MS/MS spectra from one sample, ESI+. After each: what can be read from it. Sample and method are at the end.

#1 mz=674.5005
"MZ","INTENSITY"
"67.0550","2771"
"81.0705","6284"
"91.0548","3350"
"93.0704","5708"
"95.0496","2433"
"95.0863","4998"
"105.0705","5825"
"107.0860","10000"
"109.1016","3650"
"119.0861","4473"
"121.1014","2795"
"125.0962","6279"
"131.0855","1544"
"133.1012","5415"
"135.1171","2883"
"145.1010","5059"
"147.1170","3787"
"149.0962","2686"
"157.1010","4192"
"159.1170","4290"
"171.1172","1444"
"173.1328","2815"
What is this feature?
Best ion formula, uncertain: C40H68NO7+. Estimated probability 0.63. Observed at 5.6 min.

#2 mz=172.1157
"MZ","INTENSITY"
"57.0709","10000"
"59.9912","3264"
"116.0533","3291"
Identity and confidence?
Likely formula C9H17NS ([M+H]+, ion C9H18NS+). Estimated probability 0.95. Observed at 5.6 min.
Structure candidates for C9H17NS [M+H]+, most likely first: 1-isothiocyanato-2,4,4-trimethylpentane, CC(CN=C=S)CC(C)(C)C, p=0.15; CC(C)CCCCCN=C=S (in silico), p=0.07; 1-isothiocyanatooctane, CCCCCCCCN=C=S, p=0.05; none of these, p=0.73

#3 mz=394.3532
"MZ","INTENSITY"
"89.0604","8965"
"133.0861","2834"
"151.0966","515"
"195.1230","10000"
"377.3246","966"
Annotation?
Likely formula C21H44O5 ([M+NH4]+, ion C21H48NO5+). Estimated probability 0.98. Observed at 5.6 min.
Structure candidates for C21H44O5 [M+NH4]+, most likely first: 2-[2-[2-(2-tridecoxyethoxy)ethoxy]ethoxy]ethanol, CCCCCCCCCCCCCOCCOCCOCCOCCO, p=0.09; 2-[2-[2-(2-tridecan-7-yloxyethoxy)ethoxy]ethoxy]ethanol, CCCCCCC(CCCCCC)OCCOCCOCCOCCO, p=0.06; CCCCCCCCCCCC(C)OCCOCCOCCOCCO (in silico), p=0.04; none of these, p=0.81

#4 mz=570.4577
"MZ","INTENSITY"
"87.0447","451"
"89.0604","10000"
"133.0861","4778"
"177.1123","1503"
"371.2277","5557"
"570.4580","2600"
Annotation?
Likely formula C29H60O9 ([M+NH4]+, ion C29H64NO9+). Estimated probability 0.96. Observed at 5.6 min.
Structure candidates for C29H60O9 [M+NH4]+, most likely first: CCCCCCCCCCCC(C)OCCOCCOCCOCCOCCOCCOCCOCCO, p=0.26; CCCCCCCCCCCCCOCCOCCOCCOCCOCCOCCOCCOCCO, p=0.14; CCCCCCCCCCC(CC)OCCOCCOCCOCCOCCOCCOCCOCCO (in silico), p=0.04; CCCCCCC(CCCCCC)OCCOCCOCCOCCOCCOCCOCCOCCO (in silico), p=0.03; none of these, p=0.53

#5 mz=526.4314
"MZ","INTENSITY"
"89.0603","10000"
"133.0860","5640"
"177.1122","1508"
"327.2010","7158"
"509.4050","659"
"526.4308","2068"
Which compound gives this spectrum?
Likely formula C27H56O8 ([M+NH4]+, ion C27H60NO8+). Estimated probability 0.99. Observed at 5.7 min.
Structure candidates for C27H56O8 [M+NH4]+, most likely first: CCCCCCCCCCCCCOCCOCCOCCOCCOCCOCCOCCO, p=0.19; CCCCCCCCCCCC(C)OCCOCCOCCOCCOCCOCCOCCO (in silico), p=0.10; none of these, p=0.71

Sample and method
Organism or sample type: Acalypha siamensis
Mass spectrometer: Q Exactive
Run details: method: Q Exactive, reverse phase C18, ESI positive; extract: ethyl acetate (100%); material: leaves
Project: sdiv ecometabolomics toydataset
MassIVE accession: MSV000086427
